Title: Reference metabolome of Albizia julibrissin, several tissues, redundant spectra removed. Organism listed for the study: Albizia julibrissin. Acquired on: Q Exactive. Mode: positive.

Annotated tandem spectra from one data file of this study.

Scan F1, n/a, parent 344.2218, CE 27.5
79.055; 56 = C6H7+ / 81.070; 25 / 91.055; 43 = C7H7+ / 93.070; 45 = C7H9+ / 95.085; 22 / 103.055; 118 = C8H7+ / 105.070; 36 / 107.050; 48 = C7H7O+ / 107.085; 21 / 108.081; 153 = C7H10N+ / 120.081; 35 / 122.097; 97 = C8H12N+ / 130.065; 39 / 131.049; 57 = C9H7O+ / 132.081; 24 / 135.117; 25 / 136.112; 60 = C9H14N+ / 150.128; 215 = C10H16N+ / 151.136; 65 / 152.144; 40 = C10H18N+ / 180.102; 58 = C10H14NO2+ / 254.190; 34 / 270.149; 25 / 300.196; 1000 = C19H26NO2+ (loss of C2H4O) / 301.199; 42 / 302.212; 35 / 344.222; 483 = C21H30NO3+ (precursor)
Annotation?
Composition C21H30NO3+; not identified further. (p = 0.97)

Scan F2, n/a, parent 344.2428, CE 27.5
55.055; 743 = C4H7+ / 57.034; 177 = C3H5O+ / 67.055; 790 = C5H7+ / 69.034; 176 = C4H5O+ / 69.071; 314 = C5H9+ / 71.050; 179 = C4H7O+ / 79.055; 638 = C6H7+ / 81.071; 1000 = C6H9+ / 83.050; 236 = C5H7O+ / 83.086; 547 = C6H11+ / 91.055; 543 = C7H7+ / 93.070; 897 = C7H9+ / 95.050; 432 = C6H7O+ / 95.086; 582 = C7H11+ / 97.065; 185 = C6H9O+ / 105.070; 426 = C8H9+ / 107.050; 198 = C7H7O+ / 107.086; 458 = C8H11+ / 111.081; 248 = C7H11O+ / 117.070; 217 = C9H9+ / 119.086; 334 = C9H11+ / 121.102; 486 = C9H13+ / 131.086; 190 = C10H11+ / 133.101; 292 = C10H13+ / 137.096; 186 = C9H13O+ / 145.101; 207 = C11H13+ / 149.096; 194 = C10H13O+ / 258.221; 222
What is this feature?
Ion C18H34NO5+, likely [M+NH4]+ of C18H30O5; structure open. (p = 0.95)

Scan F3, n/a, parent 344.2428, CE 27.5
50.072; 81 / 55.055; 116 = C4H7+ / 57.034; 119 = C3H5O+ / 67.055; 283 = C5H7+ / 67.940; 71 / 69.035; 91 / 69.071; 324 = C5H9+ / 71.050; 91 = C4H7O+ / 72.081; 134 / 79.055; 298 = C6H7+ / 81.034; 237 = C5H5O+ / 81.070; 331 = C6H9+ / 83.086; 90 = C6H11+ / 84.081; 81 / 91.055; 167 = C7H7+ / 93.070; 232 = C7H9+ / 95.049; 145 = C6H7O+ / 95.086; 140 = C7H11+ / 97.065; 1000 = C6H9O+ / 99.081; 109 = C6H11O+ / 105.070; 108 = C8H9+ / 107.086; 146 = C8H11+ / 115.076; 212 = C6H11O2+ / 119.085; 159 = C9H11+ / 121.101; 86 = C9H13+ / 125.125; 99 / 149.133; 101 = C11H17+ / 159.117; 86 = C12H15+
Identity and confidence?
Ion C18H34NO5+, likely [M+NH4]+ of C18H30O5; structure open. (p = 0.94)

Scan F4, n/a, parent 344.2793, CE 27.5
55.055; 506 = C4H7+ / 57.025; 193 / 57.071; 314 = C4H9+ / 60.045; 197 = C2H6NO+ / 67.055; 638 = C5H7+ / 69.071; 281 = C5H9+ / 70.066; 275 = C4H8N+ / 71.086; 225 = C5H11+ / 74.061; 251 = C3H8NO+ / 81.071; 567 = C6H9+ / 83.087; 223 / 88.076; 1000 = C4H10NO+ / 93.070; 299 = C7H9+ / 95.086; 500 = C7H11+ / 100.112; 416 = C6H14N+ / 105.070; 381 = C8H9+ / 106.050; 424 = C3H8NO3+ / 135.117; 312 = C10H15+ / 162.133; 223 / 175.150; 219
What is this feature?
Composition C19H38NO4+; not identified further. (p = 1.00)

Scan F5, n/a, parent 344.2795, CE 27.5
55.055; 317 = C4H7+ / 57.071; 295 = C4H9+ / 60.045; 601 = C2H6NO+ / 67.055; 238 = C5H7+ / 69.071; 240 = C5H9+ / 70.066; 298 = C4H8N+ / 71.086; 328 = C5H11+ / 74.061; 263 = C3H8NO+ / 79.055; 197 = C6H7+ / 81.071; 440 = C6H9+ / 88.040; 268 = C3H6NO2+ / 88.076; 1000 = C4H10NO+ / 91.055; 149 = C7H7+ / 93.071; 339 = C7H9+ / 95.086; 400 = C7H11+ / 100.113; 419 = C6H14N+ / 106.050; 677 = C3H8NO3+ / 107.086; 166 = C8H11+ / 109.102; 152 = C8H13+ / 119.086; 168 = C9H11+ / 155.101; 153 / 157.100; 149 / 241.879; 168
Which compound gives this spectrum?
Composition C19H38NO4+; not identified further. (p = 1.00)
